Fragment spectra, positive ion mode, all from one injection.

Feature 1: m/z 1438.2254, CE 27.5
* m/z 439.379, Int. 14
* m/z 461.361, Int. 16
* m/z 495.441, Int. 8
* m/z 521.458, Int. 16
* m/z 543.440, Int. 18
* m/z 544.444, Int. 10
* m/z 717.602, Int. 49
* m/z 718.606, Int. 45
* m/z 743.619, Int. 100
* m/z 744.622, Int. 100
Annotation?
Unknown. RT = 1121 s

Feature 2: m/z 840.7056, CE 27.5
* m/z 67.055, Int. 37 [C5H7+]
* m/z 81.070, Int. 55 [C6H9+]
* m/z 83.086, Int. 28 [C6H11+]
* m/z 91.949, Int. 58
* m/z 95.086, Int. 63 [C7H11+]
* m/z 109.102, Int. 50 [C8H13+]
* m/z 121.102, Int. 28 [C9H13+]
* m/z 133.102, Int. 43 [C10H13+]
* m/z 257.212, Int. 40 [C15H29O3+]
* m/z 519.443, Int. 100 [C33H59O4+]
What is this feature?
Likely formula C53H90O6 ([M+NH4]+, ion C53H94NO6+). Class: Glycerolipids. RT = 1125 s

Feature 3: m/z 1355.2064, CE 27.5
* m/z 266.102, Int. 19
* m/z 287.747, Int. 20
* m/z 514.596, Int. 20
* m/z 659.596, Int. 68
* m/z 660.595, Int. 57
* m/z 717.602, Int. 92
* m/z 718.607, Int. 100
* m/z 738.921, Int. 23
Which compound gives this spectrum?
Not annotated. RT = 1126 s

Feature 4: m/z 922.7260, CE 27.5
* m/z 86.097, Int. 7 [C5H12N+]
* m/z 91.948, Int. 9
* m/z 91.954, Int. 11
* m/z 145.052, Int. 5
* m/z 184.074, Int. 100 [C5H15NO4P+]
* m/z 258.032, Int. 5 [C13H9NO3P+]
Annotation?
Lipid: PC 46:4 (C54H100NO8P, [M+H]+). RT = 1099 s

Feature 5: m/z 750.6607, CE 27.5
* m/z 71.086, Int. 30 [C5H11+]
* m/z 83.086, Int. 31 [C6H11+]
* m/z 91.949, Int. 67
* m/z 91.955, Int. 59
* m/z 95.086, Int. 51 [C7H11+]
* m/z 109.102, Int. 36 [C8H13+]
* m/z 123.118, Int. 37 [C9H15+]
* m/z 282.280, Int. 33 [C18H36NO+]
* m/z 453.395, Int. 100 [C28H53O4+]
* m/z 533.461, Int. 69 [C34H61O4+]
What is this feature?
Ion formula C46H88NO6+; adduct and structure open. RT = 1103 s

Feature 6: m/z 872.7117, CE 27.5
* m/z 86.097, Int. 3
* m/z 91.952, Int. 3
* m/z 104.107, Int. 1
* m/z 184.074, Int. 100 [C5H15NO4P+]
Best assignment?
Likely formula C50H98NO8P ([M+H]+, ion C50H99NO8P+). RT = 1099 s

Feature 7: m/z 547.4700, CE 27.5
* m/z 67.055, Int. 68 [C5H7+]
* m/z 69.070, Int. 55 [C5H9+]
* m/z 81.070, Int. 82 [C6H9+]
* m/z 83.086, Int. 74 [C6H11+]
* m/z 95.086, Int. 100 [C7H11+]
* m/z 97.102, Int. 53 [C7H13+]
* m/z 109.102, Int. 64 [C8H13+]
* m/z 121.102, Int. 69 [C9H13+]
* m/z 135.117, Int. 44 [C10H15+]
* m/z 547.474, Int. 67 [C35H63O4+ precursor]
Which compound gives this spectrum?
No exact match. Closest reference: DG 34:1 ([M+H-H2O]+ 577.5190), shifted by -30.0470 (-C2H6). That gives C35H63O4+. The formula is firmer than the structure. RT = 1125 s

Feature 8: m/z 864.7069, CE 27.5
* m/z 67.055, Int. 45 [C5H7+]
* m/z 81.070, Int. 76 [C6H9+]
* m/z 91.055, Int. 44 [C7H7+]
* m/z 91.949, Int. 53
* m/z 95.086, Int. 95 [C7H11+]
* m/z 109.102, Int. 77 [C8H13+]
* m/z 133.102, Int. 54 [C10H13+]
* m/z 203.180, Int. 49 [C15H23+]
* m/z 257.212, Int. 100 [C15H29O3+]
* m/z 543.442, Int. 51 [C35H59O4+]
Best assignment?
Likely formula C55H90O6 ([M+NH4]+, ion C55H94NO6+). RT = 1105 s

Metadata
Organism or sample type: Mus musculus
Mass spectrometer: Thermo Q Exactive Orbitrap
Study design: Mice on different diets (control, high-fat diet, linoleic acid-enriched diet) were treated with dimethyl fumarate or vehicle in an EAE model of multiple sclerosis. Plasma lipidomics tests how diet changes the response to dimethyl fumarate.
Sample metadata: medium: linoleic acid-enriched diet; material: blood plasma; treatment: dimethyl fumarate; sample source: Plasma; diet: LA
Title: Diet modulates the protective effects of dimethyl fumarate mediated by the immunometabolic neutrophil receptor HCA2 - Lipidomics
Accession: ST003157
